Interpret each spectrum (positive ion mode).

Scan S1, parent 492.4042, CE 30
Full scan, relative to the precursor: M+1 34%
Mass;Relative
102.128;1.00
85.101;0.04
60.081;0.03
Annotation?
Tentative composition C30H54NO4+. (p = 0.81). Retention 61 s.

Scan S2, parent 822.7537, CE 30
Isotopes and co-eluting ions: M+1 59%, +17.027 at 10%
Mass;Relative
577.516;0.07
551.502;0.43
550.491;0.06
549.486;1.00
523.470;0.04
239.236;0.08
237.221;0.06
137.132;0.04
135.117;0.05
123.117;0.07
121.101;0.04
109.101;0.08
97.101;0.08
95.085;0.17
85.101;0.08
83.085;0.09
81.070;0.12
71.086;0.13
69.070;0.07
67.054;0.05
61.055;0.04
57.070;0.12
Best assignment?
[M+NH4]+ of TG 48:1, C51H96O6 (rule-based lipid annotation). Retention 62 s.
Fragment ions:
  57.070 C4H9+
  67.054 C5H7+
  69.070 C5H9+
  71.086 C5H11+
  81.070 C6H9+
  83.085 C6H11+
  85.101 C6H13+
  95.085 C7H11+
  97.101 C7H13+
  109.101 C8H13+
  121.101 C9H13+
  123.117 C9H15+
  135.117 C10H15+
  237.221 C16H29O+
  239.236 C16H31O+
  523.470 C33H63O4+
  549.486 C35H65O4+
  551.502 C35H67O4+
  577.516 C37H69O4+

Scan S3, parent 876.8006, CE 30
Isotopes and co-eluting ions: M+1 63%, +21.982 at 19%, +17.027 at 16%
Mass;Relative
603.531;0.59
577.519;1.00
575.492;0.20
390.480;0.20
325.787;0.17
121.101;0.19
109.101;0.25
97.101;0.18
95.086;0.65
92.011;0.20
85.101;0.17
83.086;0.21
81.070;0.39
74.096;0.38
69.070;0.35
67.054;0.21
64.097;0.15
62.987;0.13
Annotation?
Ion formula C55H106NO6+; adduct and structure open. Likely class: Glycerolipids. (p = 1.00). Retention 62 s.
Fragment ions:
  67.054 C5H7+
  69.070 C5H9+
  81.070 C6H9+
  83.086 C6H11+
  85.101 C6H13+
  95.086 C7H11+
  97.101 C7H13+
  109.101 C8H13+
  121.101 C9H13+
  575.492 C36H65NO4+•
  577.519 C37H69O4+

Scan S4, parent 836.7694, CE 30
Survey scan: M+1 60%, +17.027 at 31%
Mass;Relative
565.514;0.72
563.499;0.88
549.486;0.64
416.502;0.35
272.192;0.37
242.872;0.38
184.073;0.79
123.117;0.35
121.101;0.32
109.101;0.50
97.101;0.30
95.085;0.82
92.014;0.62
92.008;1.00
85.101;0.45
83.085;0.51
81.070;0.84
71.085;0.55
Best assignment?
Lipid: TG 49:1 (C52H98O6, [M+NH4]+). Retention 63 s.
Fragment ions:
  71.085 C5H11+
  81.070 C6H9+
  83.085 C6H11+
  85.101 C6H13+
  95.085 C7H11+
  97.101 C7H13+
  109.101 C8H13+
  121.101 C9H13+
  123.117 C9H15+
  549.486 C35H65O4+

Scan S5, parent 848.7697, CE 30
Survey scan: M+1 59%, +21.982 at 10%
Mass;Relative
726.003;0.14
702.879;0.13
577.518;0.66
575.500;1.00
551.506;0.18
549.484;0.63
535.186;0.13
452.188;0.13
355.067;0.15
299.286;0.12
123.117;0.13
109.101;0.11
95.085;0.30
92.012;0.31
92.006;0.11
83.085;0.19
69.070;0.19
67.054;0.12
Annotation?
[M+NH4]+ of TG 50:2, C53H98O6 (rule-based lipid annotation). Retention 63 s.
Fragment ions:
  67.054 C5H7+
  69.070 C5H9+
  83.085 C6H11+
  95.085 C7H11+
  109.101 C8H13+
  123.117 C9H15+
  549.484 C35H65O4+
  575.500 C37H67O4+
  577.518 C37H69O4+

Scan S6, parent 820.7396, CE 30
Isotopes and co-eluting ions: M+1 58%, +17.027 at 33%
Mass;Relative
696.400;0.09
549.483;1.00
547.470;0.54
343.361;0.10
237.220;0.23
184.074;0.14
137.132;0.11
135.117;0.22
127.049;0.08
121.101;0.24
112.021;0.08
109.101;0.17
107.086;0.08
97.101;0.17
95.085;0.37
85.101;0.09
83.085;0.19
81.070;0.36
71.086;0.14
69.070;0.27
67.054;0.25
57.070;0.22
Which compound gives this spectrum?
Lipid: TG 48:2 (C51H94O6, [M+NH4]+). Retention 64 s.
Fragment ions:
  57.070 C4H9+
  67.054 C5H7+
  69.070 C5H9+
  71.086 C5H11+
  81.070 C6H9+
  83.085 C6H11+
  85.101 C6H13+
  95.085 C7H11+
  97.101 C7H13+
  107.086 C8H11+
  109.101 C8H13+
  121.101 C9H13+
  135.117 C10H15+
  137.132 C10H17+
  237.220 C16H29O+
  547.470 C35H63O4+

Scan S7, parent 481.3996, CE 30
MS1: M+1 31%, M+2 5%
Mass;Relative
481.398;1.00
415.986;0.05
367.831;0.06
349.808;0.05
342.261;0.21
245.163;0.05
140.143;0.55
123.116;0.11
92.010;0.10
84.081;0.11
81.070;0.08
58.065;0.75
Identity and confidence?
Level 2: Bis(2,2,6,6-tetramethyl-4-piperidyl)sebacate | C28H52N2O4 | [M+H]+ | CC1(C)CC(OC(=O)CCCCCCCCC(=O)OC2CC(C)(C)NC(C)(C)C2)CC(C)(C)N1. Belongs to Lipids and lipid-like molecules > Fatty Acyls. Retention 148 s.
Fragment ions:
  58.065 C3H8N+
  81.070 C6H9+
  84.081 C5H10N+ tetrahydropyridinium (piperidine type)
  123.116 C9H15+
  140.143 C9H18N+ (*C1CC(C)(C)NC(C)(C)C1)
  481.398 C28H53N2O4+ (precursor)

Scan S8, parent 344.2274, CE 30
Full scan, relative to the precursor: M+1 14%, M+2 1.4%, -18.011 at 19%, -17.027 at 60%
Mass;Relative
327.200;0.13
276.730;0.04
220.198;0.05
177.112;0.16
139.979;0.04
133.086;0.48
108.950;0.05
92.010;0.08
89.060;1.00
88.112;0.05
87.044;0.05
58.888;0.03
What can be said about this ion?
C14H30O8, seen as [M+NH4]+; assigned to heptaethylene glycol, OCCOCCOCCOCCOCCOCCOCCO. Likely class: Organooxygen compounds. (p = 0.94). Retention 151 s.
Chance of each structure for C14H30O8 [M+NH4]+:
  heptaethylene glycol, OCCOCCOCCOCCOCCOCCOCCO 0.94
  none of these 0.06
Fragment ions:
  87.044 C4H7O2+
  89.060 C4H9O2+ (*CCOCCO)
  133.086 C6H13O3+ (*CCOCCOCCO)
  177.112 C8H17O4+ (*CCOCCOCCOCCO)
  327.200 C14H31O8+ (loss of NH3)

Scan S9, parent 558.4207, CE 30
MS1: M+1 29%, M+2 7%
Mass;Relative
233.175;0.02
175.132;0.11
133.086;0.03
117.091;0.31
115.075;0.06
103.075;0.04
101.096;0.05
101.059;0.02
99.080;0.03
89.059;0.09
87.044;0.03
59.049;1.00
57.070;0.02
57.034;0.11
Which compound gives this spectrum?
C27H56O10, seen as [M+NH4]+; assigned to PPG (9), CC(O)COC(C)COC(C)COC(C)COC(C)COC(C)COC(C)COC(C)COC(C)CO. Likely class: Organooxygen compounds. (p = 0.95). Retention 174 s.
Chance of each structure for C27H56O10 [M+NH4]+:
  PPG (9), CC(O)COC(C)COC(C)COC(C)COC(C)COC(C)COC(C)COC(C)COC(C)CO 0.95
  none of these 0.05
Fragment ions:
  57.034 C3H5O+
  59.049 C3H7O+
  89.059 C4H9O2+ (*COC(C)CO)
  101.096 C6H13O+
  115.075 C6H11O2+
  117.091 C6H13O2+
  175.132 C9H19O3+

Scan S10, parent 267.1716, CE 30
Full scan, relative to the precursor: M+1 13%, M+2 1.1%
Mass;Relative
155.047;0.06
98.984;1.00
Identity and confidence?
C12H27O4P, seen as [M+H]+; assigned to Tributyl phosphate, CCCCOP(=O)(OCCCC)OCCCC. Likely class: Organic phosphoric acids and derivatives. (p = 0.91). Retention 235 s.
Chance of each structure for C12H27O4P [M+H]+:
  Tributyl phosphate, CCCCOP(=O)(OCCCC)OCCCC 0.91
  none of these 0.09
Fragment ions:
  98.984 H4O4P+
  155.047 C4H12O4P+

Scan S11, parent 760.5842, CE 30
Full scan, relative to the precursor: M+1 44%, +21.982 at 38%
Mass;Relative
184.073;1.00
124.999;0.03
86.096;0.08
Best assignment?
[M+H]+ of PC 34:1, C42H82NO8P (rule-based lipid annotation). Retention 254 s.
Fragment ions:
  86.096 C5H12N+
  184.073 C5H15NO4P+

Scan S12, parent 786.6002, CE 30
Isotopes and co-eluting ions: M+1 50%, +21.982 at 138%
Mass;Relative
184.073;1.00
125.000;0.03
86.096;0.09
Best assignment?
phosphatidylcholine; PC 36:2; C44H84NO8P; [M+H]+. Retention 254 s.
Fragment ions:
  86.096 C5H12N+
  184.073 C5H15NO4P+

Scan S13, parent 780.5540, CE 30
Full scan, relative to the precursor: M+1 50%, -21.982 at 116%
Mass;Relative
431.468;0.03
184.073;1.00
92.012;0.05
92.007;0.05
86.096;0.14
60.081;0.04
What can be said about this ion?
Ion C44H79NO8P+, likely [M+H]+ of C44H78NO8P; structure open. Likely class: Glycerophospholipids. (p = 0.98). Retention 255 s.
Fragment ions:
  86.096 C5H12N+
  184.073 C5H15NO4P+

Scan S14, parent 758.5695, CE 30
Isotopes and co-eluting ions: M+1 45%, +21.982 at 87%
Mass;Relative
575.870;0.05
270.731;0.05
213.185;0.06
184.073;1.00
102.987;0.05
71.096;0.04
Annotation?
[M+H]+ of PC 34:2, C42H80NO8P (rule-based lipid annotation). Retention 256 s.
Fragment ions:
  184.073 C5H15NO4P+
  213.185 C13H25O2+

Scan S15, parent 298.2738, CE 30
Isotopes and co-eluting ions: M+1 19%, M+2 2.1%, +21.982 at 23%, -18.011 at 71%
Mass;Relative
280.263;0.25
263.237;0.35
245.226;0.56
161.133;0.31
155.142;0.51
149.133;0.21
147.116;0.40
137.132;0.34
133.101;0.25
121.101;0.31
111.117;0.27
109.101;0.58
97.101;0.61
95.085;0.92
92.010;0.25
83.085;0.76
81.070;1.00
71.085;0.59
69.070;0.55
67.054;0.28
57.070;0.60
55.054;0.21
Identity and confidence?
Ion formula C18H36NO2+; adduct and structure open. (p = 1.00). Retention 305 s.
Fragment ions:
  55.054 C4H7+
  57.070 C4H9+
  67.054 C5H7+
  69.070 C5H9+
  71.085 C5H11+
  81.070 C6H9+
  83.085 C6H11+
  95.085 C7H11+
  97.101 C7H13+
  109.101 C8H13+
  111.117 C8H15+
  121.101 C9H13+
  133.101 C10H13+
  137.132 C10H17+
  147.116 C11H15+
  149.133 C11H17+
  155.142 C10H19O+
  161.133 C12H17+
  245.226 C18H29+ (loss of 2 H2O + NH3)
  263.237 C18H31O+ (loss of H2O + NH3)
  280.263 C18H34NO+ (loss of H2O)

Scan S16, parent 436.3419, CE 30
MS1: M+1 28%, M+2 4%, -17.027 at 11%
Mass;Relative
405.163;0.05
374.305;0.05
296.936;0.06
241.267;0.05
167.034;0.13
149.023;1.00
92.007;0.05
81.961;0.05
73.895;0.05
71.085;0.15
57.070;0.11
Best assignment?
Ion C26H46NO4+, likely [M+NH4]+ of C26H42O4; structure open. Likely class: Benzene and substituted derivatives. (p = 0.90). Retention 310 s.
Chance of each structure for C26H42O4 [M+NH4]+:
  Dinonyl phthalate, CCCCCCCCCOC(=O)c1ccccc1C(=O)OCCCCCCCCC 0.11
  Octyl decyl phthalate, CCCCCCCCCCOC(=O)c1ccccc1C(=O)OCCCCCCCC 0.05
  1-O-heptyl 2-O-undecyl benzene-1,2-dicarboxylate, CCCCCCCCCCCOC(=O)c1ccccc1C(=O)OCCCCCCC 0.04
  bis(2-ethylheptyl) benzene-1,2-dicarboxylate, CCCCCC(CC)COC(=O)c1ccccc1C(=O)OCC(CC)CCCCC 0.03
  none of these 0.77
Fragment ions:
  57.070 C4H9+
  71.085 C5H11+
  149.023 C8H5O3+
  167.034 C8H7O4+
  374.305 C24H40NO2+ (loss of C2H6O2)

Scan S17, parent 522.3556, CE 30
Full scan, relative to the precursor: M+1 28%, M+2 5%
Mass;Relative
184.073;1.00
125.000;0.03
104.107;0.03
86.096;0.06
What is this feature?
lysophosphatidylcholine; LPC 18:1; C26H52NO7P; [M+H]+. Retention 427 s.
Fragment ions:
  86.096 C5H12N+
  184.073 C5H15NO4P+

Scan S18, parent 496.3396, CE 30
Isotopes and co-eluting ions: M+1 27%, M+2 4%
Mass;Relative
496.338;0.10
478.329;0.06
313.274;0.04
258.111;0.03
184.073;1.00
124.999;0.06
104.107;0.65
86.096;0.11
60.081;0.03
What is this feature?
Lipid: LPC 16:0 (C24H50NO7P, [M+H]+). Retention 435 s.
Fragment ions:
  86.096 C5H12N+
  104.107 C5H14NO+
  124.999 C2H6O4P+
  184.073 C5H15NO4P+
  478.329 C24H49NO6P+ (loss of H2O)
  496.338 C24H51NO7P+ (precursor)

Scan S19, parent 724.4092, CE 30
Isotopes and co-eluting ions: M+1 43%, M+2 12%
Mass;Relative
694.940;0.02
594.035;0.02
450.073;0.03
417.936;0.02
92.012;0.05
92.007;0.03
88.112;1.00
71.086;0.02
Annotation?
No confident match or formula. Retention 476 s.

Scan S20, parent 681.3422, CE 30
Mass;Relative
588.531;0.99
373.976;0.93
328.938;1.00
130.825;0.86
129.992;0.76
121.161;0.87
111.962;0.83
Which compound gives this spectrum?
Unknown. Retention 498 s.

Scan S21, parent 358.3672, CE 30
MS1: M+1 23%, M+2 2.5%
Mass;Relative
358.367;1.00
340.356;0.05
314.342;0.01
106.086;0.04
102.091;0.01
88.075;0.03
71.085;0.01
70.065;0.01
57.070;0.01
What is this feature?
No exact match. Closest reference: Lauryldiethanolamine, CCCCCCCCCCCCN(CCO)CCO ([M+H]+ 274.2741), shifted by +84.0939 (+C6H12). Ion C22H48NO2+, neutral C22H47NO2. The formula is firmer than the structure. Retention 526 s.
Fragment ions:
  57.070 C4H9+
  70.065 C4H8N+
  71.085 C5H11+
  88.075 C4H10NO+
  102.091 C5H12NO+
  106.086 C4H12NO2+
  314.342 C20H44NO+ (loss of C2H4O)
  340.356 C22H46NO+ (loss of H2O)
  358.367 C22H48NO2+ (precursor)

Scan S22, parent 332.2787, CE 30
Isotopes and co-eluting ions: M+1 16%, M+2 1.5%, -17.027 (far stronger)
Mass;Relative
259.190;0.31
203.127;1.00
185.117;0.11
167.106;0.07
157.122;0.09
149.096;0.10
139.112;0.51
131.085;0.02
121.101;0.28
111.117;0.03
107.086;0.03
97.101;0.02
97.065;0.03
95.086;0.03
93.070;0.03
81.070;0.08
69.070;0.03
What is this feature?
C18H34O4, seen as [M+NH4]+; assigned to Dibutyl sebacate, CCCCOC(=O)CCCCCCCCC(=O)OCCCC. Likely class: Fatty Acyls. (p = 0.93). Retention 527 s.
Chance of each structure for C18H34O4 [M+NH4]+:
  Dibutyl sebacate, CCCCOC(=O)CCCCCCCCC(=O)OCCCC 0.93
  none of these 0.07
Fragment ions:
  81.070 C6H9+
  121.101 C9H13+
  139.112 C9H15O+
  149.096 C10H13O+
  157.122 C9H17O2+ (*CCCCC(=O)OCCCC)
  167.106 C10H15O2+
  203.127 C10H19O4+
  259.190 C14H27O4+ (*OC(=O)CCCCCCCCC(=O)OCCCC)

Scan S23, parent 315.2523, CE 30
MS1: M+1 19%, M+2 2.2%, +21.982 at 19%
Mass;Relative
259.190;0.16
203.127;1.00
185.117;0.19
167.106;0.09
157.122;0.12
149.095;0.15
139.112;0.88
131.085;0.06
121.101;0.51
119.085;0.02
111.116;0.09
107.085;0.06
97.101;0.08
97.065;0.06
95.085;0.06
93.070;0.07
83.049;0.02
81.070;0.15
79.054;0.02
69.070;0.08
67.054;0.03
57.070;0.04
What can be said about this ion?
[M+H]+ of Dibutyl sebacate (C18H34O4); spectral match. CCCCOC(=O)CCCCCCCCC(=O)OCCCC. Compound class: Fatty Acyls. Retention 528 s.
Fragment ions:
  57.070 C4H9+ (*CCCC)
  67.054 C5H7+
  69.070 C5H9+
  79.054 C6H7+
  81.070 C6H9+
  83.049 C5H7O+
  93.070 C7H9+
  95.085 C7H11+
  97.065 C6H9O+
  97.101 C7H13+
  107.085 C8H11+
  111.116 C8H15+
  119.085 C9H11+
  121.101 C9H13+
  131.085 C10H11+
  139.112 C9H15O+
  149.095 C10H13O+
  157.122 C9H17O2+ (*CCCCC(=O)OCCCC)
  167.106 C10H15O2+
  185.117 C10H17O3+
  203.127 C10H19O4+
  259.190 C14H27O4+ (*OC(=O)CCCCCCCCC(=O)OCCCC)

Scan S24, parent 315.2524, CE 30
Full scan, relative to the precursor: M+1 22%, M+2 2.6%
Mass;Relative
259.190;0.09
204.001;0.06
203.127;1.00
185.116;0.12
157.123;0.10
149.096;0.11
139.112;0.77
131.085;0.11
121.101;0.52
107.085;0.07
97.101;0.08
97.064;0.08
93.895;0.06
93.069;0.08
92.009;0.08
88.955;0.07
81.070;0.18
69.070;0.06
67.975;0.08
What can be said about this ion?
C18H34O4, seen as [M+H]+. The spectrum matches Dibutyl sebacate, CCCCOC(=O)CCCCCCCCC(=O)OCCCC (MSI level 2). Belongs to Lipids and lipid-like molecules > Fatty Acyls. Retention 660 s.
Fragment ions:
  69.070 C5H9+
  81.070 C6H9+
  93.069 C7H9+
  97.064 C6H9O+
  97.101 C7H13+
  107.085 C8H11+
  121.101 C9H13+
  131.085 C10H11+
  139.112 C9H15O+
  149.096 C10H13O+
  157.123 C9H17O2+ (*CCCCC(=O)OCCCC)
  185.116 C10H17O3+
  203.127 C10H19O4+
  259.190 C14H27O4+ (*OC(=O)CCCCCCCCC(=O)OCCCC)

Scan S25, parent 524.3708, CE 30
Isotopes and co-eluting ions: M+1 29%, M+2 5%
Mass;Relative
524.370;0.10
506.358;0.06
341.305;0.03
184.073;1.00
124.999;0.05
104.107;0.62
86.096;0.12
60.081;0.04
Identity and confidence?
Lipid: LPC 18:0 (C26H54NO7P, [M+H]+). Retention 681 s.
Fragment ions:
  86.096 C5H12N+
  104.107 C5H14NO+
  124.999 C2H6O4P+
  184.073 C5H15NO4P+
  506.358 C26H53NO6P+ (loss of H2O)
  524.370 C26H55NO7P+ (precursor)

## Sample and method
Organism or sample type: Mus musculus
MS platform: Thermo Q Exactive Orbitrap
Preparation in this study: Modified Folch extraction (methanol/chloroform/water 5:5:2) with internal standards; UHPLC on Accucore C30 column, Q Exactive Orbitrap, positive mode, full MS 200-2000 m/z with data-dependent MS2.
Dose: 100 uM
Material: differentiated adipocytes (cultured cells)
Genotype: Bckdha knockout
Cobalamin: 500 nM
Time: 96 h
Treatment: iso-FA 16:0[D7] tracer
Strain: 3T3-L1
Title: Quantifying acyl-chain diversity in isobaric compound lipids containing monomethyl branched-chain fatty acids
